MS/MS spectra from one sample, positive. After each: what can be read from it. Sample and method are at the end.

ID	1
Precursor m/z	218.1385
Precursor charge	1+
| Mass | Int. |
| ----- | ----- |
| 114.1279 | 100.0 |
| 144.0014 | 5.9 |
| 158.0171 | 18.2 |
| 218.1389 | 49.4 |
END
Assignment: The ion is C10H20NO4+. Likely class: Carboxylic acids and derivatives. Retention time: 9.1 min.

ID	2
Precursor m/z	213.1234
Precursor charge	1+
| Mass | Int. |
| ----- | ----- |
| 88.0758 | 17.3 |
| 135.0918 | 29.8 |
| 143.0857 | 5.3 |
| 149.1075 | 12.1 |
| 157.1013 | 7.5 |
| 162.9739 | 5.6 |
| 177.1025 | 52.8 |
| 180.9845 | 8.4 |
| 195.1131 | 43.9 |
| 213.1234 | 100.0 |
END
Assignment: Ion C10H17N2O3+, likely [M+H]+ of C10H16N2O3; structure open. Likely class: Diazines. Retention time: 9.1 min.
Chance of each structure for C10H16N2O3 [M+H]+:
- Cc1cnc(C)c(CC(O)C(O)CO)n1 (in silico): 8%
- 4-(5,6-dimethylpyrazin-2-yl)butane-1,2,3-triol, Cc1ncc(CC(O)C(O)CO)nc1C: 7%
- Cc1cnc(CC(O)C(O)CO)c(C)n1 (in silico): 4%
- none of these: 81%

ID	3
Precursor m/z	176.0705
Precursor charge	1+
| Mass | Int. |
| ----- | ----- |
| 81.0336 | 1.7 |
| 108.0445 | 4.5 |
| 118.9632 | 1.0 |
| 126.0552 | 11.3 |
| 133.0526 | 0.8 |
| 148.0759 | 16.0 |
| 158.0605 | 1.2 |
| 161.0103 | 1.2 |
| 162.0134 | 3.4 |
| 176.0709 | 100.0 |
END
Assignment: The ion is C10H10NO2+. Retention time: 9.2 min.

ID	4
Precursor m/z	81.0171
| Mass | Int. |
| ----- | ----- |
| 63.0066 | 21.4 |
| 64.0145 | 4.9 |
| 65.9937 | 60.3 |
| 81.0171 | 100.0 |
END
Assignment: Unassigned. Retention time: 9.3 min.

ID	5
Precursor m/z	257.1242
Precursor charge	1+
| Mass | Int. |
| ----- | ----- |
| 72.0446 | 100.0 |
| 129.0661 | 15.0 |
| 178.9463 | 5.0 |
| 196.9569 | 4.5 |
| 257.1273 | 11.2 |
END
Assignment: The ion is C10H17N4O4+. Retention time: 9.3 min.

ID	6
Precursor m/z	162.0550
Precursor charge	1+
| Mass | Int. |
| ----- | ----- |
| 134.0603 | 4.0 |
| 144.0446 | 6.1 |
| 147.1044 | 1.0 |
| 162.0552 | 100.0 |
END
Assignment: Ion C9H8NO2+, likely [M+H]+ of C9H7NO2; structure open. Retention time: 9.3 min.
Chance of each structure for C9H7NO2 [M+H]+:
- Quinoline-4,8-diol, Oc1ccnc2c(O)cccc12: 30%
- 1,5-isoquinolinediol, O=c1[nH]ccc2c(O)cccc12: 11%
- 3,6-dihydroquinoline-4,5-dione, O=C1CC=CC2=C1C(=O)CC=N2: 10%
- none of these: 49%

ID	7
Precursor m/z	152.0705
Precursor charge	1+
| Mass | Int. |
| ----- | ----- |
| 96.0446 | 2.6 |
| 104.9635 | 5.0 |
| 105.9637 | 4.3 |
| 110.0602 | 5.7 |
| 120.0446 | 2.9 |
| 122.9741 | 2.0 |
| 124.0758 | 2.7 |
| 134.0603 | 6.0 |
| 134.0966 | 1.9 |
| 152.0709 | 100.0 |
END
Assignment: The ion is C8H10NO2+. Retention time: 9.4 min.
Chance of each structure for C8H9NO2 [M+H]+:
- Acetaminophen, CC(=O)Nc1ccc(O)cc1: 6%
- 2,6,7,8-tetrahydro-1,2-benzoxazin-5-one, O=C1CCCC2=C1C=CNO2: 4%
- none of these: 90%

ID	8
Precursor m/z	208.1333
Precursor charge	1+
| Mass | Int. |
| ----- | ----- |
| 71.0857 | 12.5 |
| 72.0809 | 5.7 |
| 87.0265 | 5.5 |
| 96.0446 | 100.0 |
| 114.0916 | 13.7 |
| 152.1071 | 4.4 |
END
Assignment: The ion is C12H18NO2+. Retention time: 9.4 min.

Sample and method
Mass spectrometer: Q Exactive HF
Setting: river, Luxembourg monitoring
Method: LC-HRMS Q Exactive HF, positive mode
Material: river surface water
Extract: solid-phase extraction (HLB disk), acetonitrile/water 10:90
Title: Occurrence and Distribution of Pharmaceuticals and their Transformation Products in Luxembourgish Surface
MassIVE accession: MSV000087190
